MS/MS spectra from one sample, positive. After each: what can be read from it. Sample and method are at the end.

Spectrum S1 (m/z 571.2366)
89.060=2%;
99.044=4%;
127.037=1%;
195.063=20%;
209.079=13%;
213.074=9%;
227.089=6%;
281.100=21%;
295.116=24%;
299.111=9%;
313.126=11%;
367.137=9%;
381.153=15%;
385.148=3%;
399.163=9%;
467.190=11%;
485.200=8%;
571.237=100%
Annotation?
C25H40NaO13+; most likely C25H40O13 as [M+Na]+. No structure assigned. Likely class: Carboxylic acids and derivatives. Estimated probability 0.99. Elutes at 526 s.
Structure candidates for C25H40O13 [M+Na]+, most likely first: COC(=O)CC(C)OC(=O)CC(C)OC(=O)CC(C)OC(=O)CC(C)OC(=O)CC(C)OC(=O)CC(C)O (in silico), p=0.08; CCC(O)C(=O)OC(CC)C(=O)OC(CC)C(=O)OC(CC)C(=O)OC(CC)C(=O)OC(CC)C(=O)OC, p=0.05; something else, p=0.87
Peaks: 89.060 C4H9O2+; 99.044 C5H7O2+; 127.037 C4H8NaO3+; 195.063 C8H12NaO4+; 209.079 C9H14NaO4+; 213.074 C8H14NaO5+; 227.089 C9H16NaO5+; 281.100 C12H18NaO6+; 295.116 C13H20NaO6+; 299.111 C12H20NaO7+; 313.126 C13H22NaO7+; 367.137 C16H24NaO8+; 381.153 C17H26NaO8+; 385.148 C16H26NaO9+; 399.163 C17H28NaO9+; 485.200 C21H34NaO11+; 571.237 C25H40NaO13+ precursor

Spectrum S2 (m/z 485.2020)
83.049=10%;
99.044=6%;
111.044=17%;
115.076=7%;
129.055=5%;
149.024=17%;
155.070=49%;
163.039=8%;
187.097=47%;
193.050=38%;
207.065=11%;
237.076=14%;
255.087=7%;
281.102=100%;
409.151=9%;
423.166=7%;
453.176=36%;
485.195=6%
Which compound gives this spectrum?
C23H33O11+; most likely C23H32O11 as [M+H]+. No structure assigned. Estimated probability 0.90. Elutes at 488 s.
Peaks: 83.049 C5H7O+; 99.044 C5H7O2+; 111.044 C6H7O2+; 115.076 C6H11O2+; 129.055 C6H9O3+; 149.024 C8H5O3+; 155.070 C8H11O3+; 163.039 C9H7O3+; 187.097 C9H15O4+; 193.050 C10H9O4+; 207.065 C11H11O4+; 237.076 C12H13O5+; 255.087 C12H15O6+; 281.102 C14H17O6+; 409.151 C20H25O9+; 423.166 C21H27O9+; 453.176 C22H29O10+

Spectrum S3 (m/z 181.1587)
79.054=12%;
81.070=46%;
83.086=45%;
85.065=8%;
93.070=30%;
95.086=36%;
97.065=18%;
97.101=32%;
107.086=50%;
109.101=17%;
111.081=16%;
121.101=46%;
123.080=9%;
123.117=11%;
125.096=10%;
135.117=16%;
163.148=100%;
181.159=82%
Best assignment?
Ion formula C12H21O+; adduct and structure open. Estimated probability 1.00. Elutes at 410 s.
Peaks: 79.054 C6H7+; 81.070 C6H9+; 83.086 C6H11+; 85.065 C5H9O+; 93.070 C7H9+; 95.086 C7H11+; 97.065 C6H9O+; 97.101 C7H13+; 107.086 C8H11+; 109.101 C8H13+; 111.081 C7H11O+; 121.101 C9H13+; 123.080 C8H11O+; 123.117 C9H15+; 125.096 C8H13O+; 135.117 C10H15+; 163.148 C12H19+; 181.159 C12H21O+ precursor

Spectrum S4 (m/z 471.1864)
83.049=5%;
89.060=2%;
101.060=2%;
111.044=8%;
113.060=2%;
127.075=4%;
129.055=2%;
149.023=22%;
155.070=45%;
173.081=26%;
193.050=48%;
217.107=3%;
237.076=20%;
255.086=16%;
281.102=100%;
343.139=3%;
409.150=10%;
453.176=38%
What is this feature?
Tentative composition C22H31O11+. Estimated probability 0.55. Elutes at 411 s.
Peaks: 83.049 C5H7O+; 111.044 C6H7O2+; 149.023 C8H5O3+; 155.070 C8H11O3+; 173.081 C8H13O4+; 193.050 C10H9O4+; 237.076 C12H13O5+; 255.086 C12H15O6+; 281.102 C14H17O6+; 409.150 C20H25O9+; 453.176 C22H29O10+

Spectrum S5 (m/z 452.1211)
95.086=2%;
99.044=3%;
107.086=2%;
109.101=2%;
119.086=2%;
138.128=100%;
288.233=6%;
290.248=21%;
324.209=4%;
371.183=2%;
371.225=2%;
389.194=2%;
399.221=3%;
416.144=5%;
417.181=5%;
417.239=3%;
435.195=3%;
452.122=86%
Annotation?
No confident match or formula. Elutes at 493 s.

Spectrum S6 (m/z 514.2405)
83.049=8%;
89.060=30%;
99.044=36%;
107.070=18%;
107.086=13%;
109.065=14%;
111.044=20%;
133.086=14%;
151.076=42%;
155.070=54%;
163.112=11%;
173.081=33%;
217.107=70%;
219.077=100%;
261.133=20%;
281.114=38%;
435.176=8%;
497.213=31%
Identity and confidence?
Tentative composition C23H36N3O10+. Estimated probability 0.56. Elutes at 445 s.
Peaks: 83.049 C5H7O+; 89.060 C4H9O2+; 99.044 C5H7O2+; 107.070 C4H11O3+; 107.086 C8H11+; 109.065 C7H9O+; 111.044 C6H7O2+; 133.086 C6H13O3+; 151.076 C9H11O2+; 155.070 C8H11O3+; 163.112 C11H15O+; 173.081 C8H13O4+; 217.107 C10H17O5+; 219.077 C11H11N2O3+; 261.133 C12H21O6+; 281.114 C13H17N2O5+; 435.176 C21H27N2O8+; 497.213 C23H33N2O10+

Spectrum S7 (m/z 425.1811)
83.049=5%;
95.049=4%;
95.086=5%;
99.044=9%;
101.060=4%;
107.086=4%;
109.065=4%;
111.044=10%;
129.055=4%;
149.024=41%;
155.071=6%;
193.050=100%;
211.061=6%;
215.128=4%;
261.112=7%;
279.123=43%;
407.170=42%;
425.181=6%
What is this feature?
Tentative composition C21H29O9+. This ion alone may not settle the call. Estimated probability 0.89. Elutes at 502 s.
Peaks: 83.049 C5H7O+; 95.049 C6H7O+; 95.086 C7H11+; 99.044 C5H7O2+; 101.060 C5H9O2+; 107.086 C8H11+; 109.065 C7H9O+; 111.044 C6H7O2+; 129.055 C6H9O3+; 149.024 C8H5O3+; 155.071 C8H11O3+; 193.050 C10H9O4+; 211.061 C10H11O5+; 215.128 C11H19O4+; 261.112 C15H17O4+; 279.123 C15H19O5+; 407.170 C21H27O8+; 425.181 C21H29O9+ precursor

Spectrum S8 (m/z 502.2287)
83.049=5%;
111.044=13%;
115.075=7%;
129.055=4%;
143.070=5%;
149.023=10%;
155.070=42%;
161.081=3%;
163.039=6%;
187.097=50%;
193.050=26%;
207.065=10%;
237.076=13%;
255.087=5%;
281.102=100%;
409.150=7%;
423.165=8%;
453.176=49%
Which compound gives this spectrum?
C23H36NO11+; most likely C23H32O11 as [M+NH4]+. No structure assigned. Estimated probability 0.91. Elutes at 489 s.
Peaks: 83.049 C5H7O+; 111.044 C6H7O2+; 115.075 C6H11O2+; 129.055 C6H9O3+; 143.070 C7H11O3+; 149.023 C8H5O3+; 155.070 C8H11O3+; 163.039 C9H7O3+; 187.097 C9H15O4+; 193.050 C10H9O4+; 207.065 C11H11O4+; 237.076 C12H13O5+; 255.087 C12H15O6+; 281.102 C14H17O6+; 409.150 C20H25O9+; 423.165 C21H27O9+; 453.176 C22H29O10+

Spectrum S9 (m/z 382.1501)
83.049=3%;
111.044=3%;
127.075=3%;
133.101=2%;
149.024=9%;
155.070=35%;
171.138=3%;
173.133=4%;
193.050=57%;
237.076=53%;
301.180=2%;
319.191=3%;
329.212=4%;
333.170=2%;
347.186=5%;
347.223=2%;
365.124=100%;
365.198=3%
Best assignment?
C18H24NO8+; most likely C18H20O8 as [M+NH4]+. No structure assigned. Likely class: Carboxylic acids and derivatives. Estimated probability 0.92. Elutes at 547 s.
Structure candidates for C18H20O8 [M+NH4]+, most likely first: O=C1CCCCC(=O)OCCOC(=O)c2cccc(c2)C(=O)OCCO1, p=0.15; O=C1CCCCC(=O)OCCOC(=O)c2ccccc2C(=O)OCCO1 (in silico), p=0.05; O=C1CCCCC(=O)OCCOC(=O)c2ccc(cc2)C(=O)OCCO1 (in silico), p=0.03; something else, p=0.77
Peaks: 149.024 C8H5O3+; 155.070 C8H11O3+; 193.050 C10H9O4+; 237.076 C12H13O5+; 365.124 C18H21O8+

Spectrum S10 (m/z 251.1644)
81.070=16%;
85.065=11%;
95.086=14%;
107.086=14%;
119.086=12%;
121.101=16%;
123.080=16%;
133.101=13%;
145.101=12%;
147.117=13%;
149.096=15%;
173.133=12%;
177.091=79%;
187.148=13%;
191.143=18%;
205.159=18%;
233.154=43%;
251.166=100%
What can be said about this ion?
Unknown. Elutes at 524 s.

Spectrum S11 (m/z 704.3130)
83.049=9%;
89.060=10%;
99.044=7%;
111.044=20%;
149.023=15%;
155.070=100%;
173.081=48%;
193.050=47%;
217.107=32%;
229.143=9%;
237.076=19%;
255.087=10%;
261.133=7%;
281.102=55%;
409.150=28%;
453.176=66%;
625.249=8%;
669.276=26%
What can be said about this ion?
C32H50NO16+; most likely C32H46O16 as [M+NH4]+. No structure assigned. Estimated probability 0.94. Elutes at 494 s.
Peaks: 83.049 C5H7O+; 89.060 C4H9O2+; 99.044 C5H7O2+; 111.044 C6H7O2+; 149.023 C8H5O3+; 155.070 C8H11O3+; 173.081 C8H13O4+; 193.050 C10H9O4+; 217.107 C10H17O5+; 237.076 C12H13O5+; 255.087 C12H15O6+; 261.133 C12H21O6+; 281.102 C14H17O6+; 409.150 C20H25O9+; 453.176 C22H29O10+; 625.249 C30H41O14+; 669.276 C32H45O15+

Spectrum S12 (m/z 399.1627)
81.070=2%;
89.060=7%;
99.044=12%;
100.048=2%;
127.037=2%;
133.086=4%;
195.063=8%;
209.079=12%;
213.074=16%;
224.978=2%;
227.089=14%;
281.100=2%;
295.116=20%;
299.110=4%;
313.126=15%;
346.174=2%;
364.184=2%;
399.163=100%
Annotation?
C17H28NaO9+; most likely C17H28O9 as [M+Na]+. No structure assigned. Estimated probability 0.94. Elutes at 420 s.
Structure candidates for C17H28O9 [M+Na]+, most likely first: COC(=O)CC(C)OC(=O)CC(C)OC(=O)CC(C)OC(=O)CC(C)O (in silico), p=0.20; something else, p=0.80
Peaks: 81.070 C6H9+; 89.060 C4H9O2+; 99.044 C5H7O2+; 127.037 C4H8NaO3+; 133.086 C6H13O3+; 195.063 C8H12NaO4+; 209.079 C9H14NaO4+; 213.074 C8H14NaO5+; 227.089 C9H16NaO5+; 281.100 C12H18NaO6+; 295.116 C13H20NaO6+; 299.110 C12H20NaO7+; 313.126 C13H22NaO7+; 399.163 C17H28NaO9+ precursor

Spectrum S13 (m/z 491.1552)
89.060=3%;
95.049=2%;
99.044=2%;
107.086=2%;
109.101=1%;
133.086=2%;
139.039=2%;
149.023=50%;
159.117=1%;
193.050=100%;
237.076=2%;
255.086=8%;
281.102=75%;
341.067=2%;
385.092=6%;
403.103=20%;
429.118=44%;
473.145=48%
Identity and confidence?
Ion formula C24H27O11+; adduct and structure open. Likely class: Carboxylic acids and derivatives. Estimated probability 0.99. Elutes at 455 s.
Peaks: 149.023 C8H5O3+; 193.050 C10H9O4+; 255.086 C12H15O6+; 281.102 C14H17O6+; 385.092 C20H17O8+; 403.103 C20H19O9+; 429.118 C22H21O9+; 473.145 C24H25O10+

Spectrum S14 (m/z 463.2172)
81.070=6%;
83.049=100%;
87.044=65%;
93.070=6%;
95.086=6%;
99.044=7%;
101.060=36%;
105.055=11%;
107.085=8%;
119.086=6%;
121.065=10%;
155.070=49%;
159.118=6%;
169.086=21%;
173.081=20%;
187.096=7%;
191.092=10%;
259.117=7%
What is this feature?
C21H35O11+; most likely C21H34O11 as [M+H]+. No structure assigned. Likely class: Carboxylic acids and derivatives. Estimated probability 0.93. Elutes at 478 s.
Peaks: 81.070 C6H9+; 83.049 C5H7O+; 87.044 C4H7O2+; 93.070 C7H9+; 95.086 C7H11+; 99.044 C5H7O2+; 101.060 C5H9O2+; 105.055 C4H9O3+; 107.085 C8H11+; 119.086 C9H11+; 121.065 C8H9O+; 155.070 C8H11O3+; 159.118 C12H15+; 169.086 C9H13O3+; 173.081 C8H13O4+; 187.096 C9H15O4+; 191.092 C8H15O5+

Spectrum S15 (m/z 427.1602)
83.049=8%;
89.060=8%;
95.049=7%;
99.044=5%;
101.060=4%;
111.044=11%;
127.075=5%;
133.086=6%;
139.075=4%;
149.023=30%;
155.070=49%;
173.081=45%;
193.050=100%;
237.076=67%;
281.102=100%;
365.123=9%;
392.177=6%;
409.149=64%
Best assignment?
C20H27O10+; most likely C20H26O10 as [M+H]+. No structure assigned. Estimated probability 0.86. Elutes at 409 s.
Peaks: 83.049 C5H7O+; 89.060 C4H9O2+; 95.049 C6H7O+; 99.044 C5H7O2+; 111.044 C6H7O2+; 127.075 C7H11O2+; 133.086 C6H13O3+; 139.075 C8H11O2+; 149.023 C8H5O3+; 155.070 C8H11O3+; 173.081 C8H13O4+; 193.050 C10H9O4+; 237.076 C12H13O5+; 281.102 C14H17O6+; 365.123 C18H21O8+; 409.149 C20H25O9+

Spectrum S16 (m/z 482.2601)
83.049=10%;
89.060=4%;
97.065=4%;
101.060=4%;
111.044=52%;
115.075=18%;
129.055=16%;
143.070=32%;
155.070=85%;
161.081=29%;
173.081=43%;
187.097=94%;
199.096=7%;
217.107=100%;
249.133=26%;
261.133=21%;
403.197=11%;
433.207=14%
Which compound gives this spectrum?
C21H40NO11+; most likely C21H36O11 as [M+NH4]+. No structure assigned. Estimated probability 0.95. Elutes at 438 s.
Peaks: 83.049 C5H7O+; 111.044 C6H7O2+; 115.075 C6H11O2+; 129.055 C6H9O3+; 143.070 C7H11O3+; 155.070 C8H11O3+; 161.081 C7H13O4+; 173.081 C8H13O4+; 187.097 C9H15O4+; 199.096 C10H15O4+; 217.107 C10H17O5+; 249.133 C11H21O6+; 261.133 C12H21O6+; 403.197 C19H31O9+; 433.207 C20H33O10+

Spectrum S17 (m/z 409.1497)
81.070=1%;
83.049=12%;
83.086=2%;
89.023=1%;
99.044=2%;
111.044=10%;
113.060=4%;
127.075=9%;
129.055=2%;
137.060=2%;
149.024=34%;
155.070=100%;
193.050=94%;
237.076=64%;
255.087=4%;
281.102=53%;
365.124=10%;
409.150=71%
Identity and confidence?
Ion formula C20H25O9+; adduct and structure open. Likely class: Carboxylic acids and derivatives. Estimated probability 0.99. Elutes at 528 s.
Peaks: 83.049 C5H7O+; 111.044 C6H7O2+; 113.060 C6H9O2+; 127.075 C7H11O2+; 149.024 C8H5O3+; 155.070 C8H11O3+; 193.050 C10H9O4+; 237.076 C12H13O5+; 281.102 C14H17O6+; 365.124 C18H21O8+; 409.150 C20H25O9+ precursor

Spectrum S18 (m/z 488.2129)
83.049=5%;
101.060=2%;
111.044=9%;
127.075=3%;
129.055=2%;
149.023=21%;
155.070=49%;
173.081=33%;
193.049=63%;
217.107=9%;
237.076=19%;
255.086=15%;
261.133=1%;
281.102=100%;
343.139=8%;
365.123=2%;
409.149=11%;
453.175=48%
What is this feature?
C22H34NO11+; most likely C22H30O11 as [M+NH4]+. No structure assigned. Estimated probability 0.75. Elutes at 410 s.
Peaks: 83.049 C5H7O+; 111.044 C6H7O2+; 149.023 C8H5O3+; 155.070 C8H11O3+; 173.081 C8H13O4+; 193.049 C10H9O4+; 217.107 C10H17O5+; 237.076 C12H13O5+; 255.086 C12H15O6+; 281.102 C14H17O6+; 343.139 C16H23O8+; 409.149 C20H25O9+; 453.175 C22H29O10+

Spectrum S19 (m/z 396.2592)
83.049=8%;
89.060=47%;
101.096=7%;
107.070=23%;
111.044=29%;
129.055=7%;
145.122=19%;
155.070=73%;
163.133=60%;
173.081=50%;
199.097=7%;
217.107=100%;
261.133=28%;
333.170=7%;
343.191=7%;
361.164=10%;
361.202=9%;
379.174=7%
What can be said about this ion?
C18H38NO8+; most likely C18H34O8 as [M+NH4]+. No structure assigned. Estimated probability 0.98. Elutes at 475 s.
Structure candidates for C18H34O8 [M+NH4]+, most likely first: CCCCOCCOCCOC(=O)CCCCC(=O)OCCOCCO (in silico), p=0.19; something else, p=0.81
Peaks: 83.049 C5H7O+; 89.060 C4H9O2+; 101.096 C6H13O+; 107.070 C4H11O3+; 111.044 C6H7O2+; 129.055 C6H9O3+; 145.122 C8H17O2+; 155.070 C8H11O3+; 163.133 C8H19O3+; 173.081 C8H13O4+; 199.097 C10H15O4+; 217.107 C10H17O5+

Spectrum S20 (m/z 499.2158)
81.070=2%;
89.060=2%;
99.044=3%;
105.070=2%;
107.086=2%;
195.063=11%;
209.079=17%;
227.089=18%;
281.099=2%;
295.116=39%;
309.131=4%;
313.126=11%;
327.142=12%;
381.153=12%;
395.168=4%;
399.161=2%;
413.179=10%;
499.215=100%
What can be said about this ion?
C22H36NaO11+; most likely C22H36O11 as [M+Na]+. No structure assigned. Estimated probability 0.98. Elutes at 516 s.
Peaks: 81.070 C6H9+; 89.060 C4H9O2+; 99.044 C5H7O2+; 105.070 C8H9+; 107.086 C8H11+; 195.063 C8H12NaO4+; 209.079 C9H14NaO4+; 227.089 C9H16NaO5+; 295.116 C13H20NaO6+; 309.131 C14H22NaO6+; 313.126 C13H22NaO7+; 327.142 C14H24NaO7+; 381.153 C17H26NaO8+; 395.168 C18H28NaO8+; 399.161 C17H28NaO9+; 413.179 C18H30NaO9+; 499.215 C22H36NaO11+ precursor

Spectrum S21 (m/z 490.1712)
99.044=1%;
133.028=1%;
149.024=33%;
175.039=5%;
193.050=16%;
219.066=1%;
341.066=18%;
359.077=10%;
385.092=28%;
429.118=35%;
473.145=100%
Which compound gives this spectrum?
C24H28NO10+; most likely C24H24O10 as [M+NH4]+. No structure assigned. Estimated probability 0.98. Elutes at 529 s.
Structure candidates for C24H24O10 [M+NH4]+, most likely first: O=C1OCCOCCOC(=O)c2ccc(cc2)C(=O)OCCOCCOC(=O)c2ccc1cc2, p=0.22; O=C1OCCOCCOC(=O)c2cccc(c2)C(=O)OCCOCCOC(=O)c2cccc1c2, p=0.13; O=C1OCCOCCOC(=O)c2ccccc2C(=O)OCCOCCOC(=O)c2ccccc21, p=0.05; something else, p=0.60
Peaks: 149.024 C8H5O3+; 175.039 C10H7O3+; 193.050 C10H9O4+; 341.066 C18H13O7+; 359.077 C18H15O8+; 385.092 C20H17O8+; 429.118 C22H21O9+; 473.145 C24H25O10+

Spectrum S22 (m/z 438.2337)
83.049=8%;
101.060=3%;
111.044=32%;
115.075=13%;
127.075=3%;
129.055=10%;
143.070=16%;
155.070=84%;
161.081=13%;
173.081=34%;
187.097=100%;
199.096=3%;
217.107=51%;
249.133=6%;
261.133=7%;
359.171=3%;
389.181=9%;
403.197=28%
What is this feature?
C19H36NO10+; most likely C19H32O10 as [M+NH4]+. No structure assigned. Estimated probability 0.99. Elutes at 427 s.
Peaks: 83.049 C5H7O+; 111.044 C6H7O2+; 115.075 C6H11O2+; 129.055 C6H9O3+; 143.070 C7H11O3+; 155.070 C8H11O3+; 161.081 C7H13O4+; 173.081 C8H13O4+; 187.097 C9H15O4+; 217.107 C10H17O5+; 249.133 C11H21O6+; 261.133 C12H21O6+; 389.181 C18H29O9+; 403.197 C19H31O9+

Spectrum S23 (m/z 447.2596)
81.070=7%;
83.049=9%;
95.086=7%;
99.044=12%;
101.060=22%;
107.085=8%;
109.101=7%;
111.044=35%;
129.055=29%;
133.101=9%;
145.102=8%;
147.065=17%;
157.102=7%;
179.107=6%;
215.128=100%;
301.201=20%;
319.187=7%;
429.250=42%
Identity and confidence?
C22H39O9+; most likely C22H38O9 as [M+H]+. No structure assigned. Likely class: Carboxylic acids and derivatives. Estimated probability 0.91. Elutes at 542 s.
Peaks: 81.070 C6H9+; 83.049 C5H7O+; 95.086 C7H11+; 99.044 C5H7O2+; 101.060 C5H9O2+; 107.085 C8H11+; 109.101 C8H13+; 111.044 C6H7O2+; 129.055 C6H9O3+; 133.101 C10H13+; 145.102 C11H13+; 147.065 C6H11O4+; 157.102 C12H13+; 179.107 C11H15O2+; 215.128 C11H19O4+; 301.201 C16H29O5+; 429.250 C22H37O8+

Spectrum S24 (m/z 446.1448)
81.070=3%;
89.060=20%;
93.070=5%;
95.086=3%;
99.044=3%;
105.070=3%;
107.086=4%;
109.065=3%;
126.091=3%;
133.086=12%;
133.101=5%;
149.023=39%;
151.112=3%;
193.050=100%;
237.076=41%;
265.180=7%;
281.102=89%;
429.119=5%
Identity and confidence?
C22H24NO9+; most likely C22H20O9 as [M+NH4]+. No structure assigned. Estimated probability 0.97. Elutes at 555 s.
Structure candidates for C22H20O9 [M+NH4]+, most likely first: O=C1OCCOCCOC(=O)c2ccccc2C(=O)OCCOC(=O)c2ccccc21, p=0.46; O=C1OCCOCCOC(=O)c2ccc(cc2)C(=O)OCCOC(=O)c2ccc1cc2, p=0.20; something else, p=0.34
Peaks: 89.060 C4H9O2+; 93.070 C7H9+; 107.086 C8H11+; 133.086 C6H13O3+; 133.101 C10H13+; 149.023 C8H5O3+; 193.050 C10H9O4+; 237.076 C12H13O5+; 281.102 C14H17O6+; 429.119 C22H21O9+

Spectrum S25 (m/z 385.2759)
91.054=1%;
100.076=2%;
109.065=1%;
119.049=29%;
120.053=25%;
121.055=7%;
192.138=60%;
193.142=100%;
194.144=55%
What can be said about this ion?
No annotation. Elutes at 479 s.

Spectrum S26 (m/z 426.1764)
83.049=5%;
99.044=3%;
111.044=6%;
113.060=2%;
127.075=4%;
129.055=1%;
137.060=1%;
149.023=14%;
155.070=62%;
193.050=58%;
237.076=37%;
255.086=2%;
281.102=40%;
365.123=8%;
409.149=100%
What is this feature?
C20H28NO9+; most likely C20H24O9 as [M+NH4]+. No structure assigned. Estimated probability 0.94. Elutes at 527 s.
Structure candidates for C20H24O9 [M+NH4]+, most likely first: O=C1CCCCC(=O)OCCOC(=O)c2cccc(c2)C(=O)OCCOCCO1, p=0.10; O=C1CCCCC(=O)OCCOC(=O)c2ccccc2C(=O)OCCOCCO1, p=0.05; something else, p=0.85
Peaks: 83.049 C5H7O+; 111.044 C6H7O2+; 127.075 C7H11O2+; 149.023 C8H5O3+; 155.070 C8H11O3+; 193.050 C10H9O4+; 237.076 C12H13O5+; 281.102 C14H17O6+; 365.123 C18H21O8+; 409.149 C20H25O9+

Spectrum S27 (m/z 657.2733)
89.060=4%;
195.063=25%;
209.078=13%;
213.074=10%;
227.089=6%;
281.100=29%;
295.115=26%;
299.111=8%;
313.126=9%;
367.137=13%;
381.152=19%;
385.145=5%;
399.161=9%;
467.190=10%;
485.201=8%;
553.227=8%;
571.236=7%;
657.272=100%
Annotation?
C29H46NaO15+; most likely C29H46O15 as [M+Na]+. No structure assigned. Likely class: Carboxylic acids and derivatives. Estimated probability 0.98. Elutes at 563 s.
Peaks: 89.060 C4H9O2+; 195.063 C8H12NaO4+; 209.078 C9H14NaO4+; 213.074 C8H14NaO5+; 227.089 C9H16NaO5+; 281.100 C12H18NaO6+; 295.115 C13H20NaO6+; 299.111 C12H20NaO7+; 313.126 C13H22NaO7+; 367.137 C16H24NaO8+; 381.152 C17H26NaO8+; 571.236 C25H40NaO13+; 657.272 C29H46NaO15+ precursor

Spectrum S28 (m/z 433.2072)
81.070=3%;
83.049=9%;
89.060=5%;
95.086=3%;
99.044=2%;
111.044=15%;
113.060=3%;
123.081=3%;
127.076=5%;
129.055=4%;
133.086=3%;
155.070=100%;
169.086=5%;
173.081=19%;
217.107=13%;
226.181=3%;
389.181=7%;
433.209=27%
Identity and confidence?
Ion formula C20H33O10+; adduct and structure open. Likely class: Carboxylic acids and derivatives. Estimated probability 0.95. Elutes at 459 s.
Peaks: 83.049 C5H7O+; 89.060 C4H9O2+; 111.044 C6H7O2+; 127.076 C7H11O2+; 155.070 C8H11O3+; 169.086 C9H13O3+; 173.081 C8H13O4+; 217.107 C10H17O5+; 389.181 C18H29O9+; 433.209 C20H33O10+ precursor

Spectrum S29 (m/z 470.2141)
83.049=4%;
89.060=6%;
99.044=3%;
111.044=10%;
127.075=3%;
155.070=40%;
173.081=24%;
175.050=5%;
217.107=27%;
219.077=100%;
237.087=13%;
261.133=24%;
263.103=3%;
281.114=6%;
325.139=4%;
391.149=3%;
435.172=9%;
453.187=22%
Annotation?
Precursor ion composition C21H32N3O9+; no structure assigned. Elutes at 444 s.
Peaks: 89.060 C4H9O2+; 111.044 C6H7O2+; 155.070 C8H11O3+; 173.081 C8H13O4+; 175.050 C9H7N2O2+; 217.107 C10H17O5+; 219.077 C11H11N2O3+; 237.087 C11H13N2O4+; 261.133 C12H21O6+; 281.114 C13H17N2O5+; 453.187 C21H29N2O9+

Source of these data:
Source given for the study: environmental samples
Acquired on: Q Exactive
Study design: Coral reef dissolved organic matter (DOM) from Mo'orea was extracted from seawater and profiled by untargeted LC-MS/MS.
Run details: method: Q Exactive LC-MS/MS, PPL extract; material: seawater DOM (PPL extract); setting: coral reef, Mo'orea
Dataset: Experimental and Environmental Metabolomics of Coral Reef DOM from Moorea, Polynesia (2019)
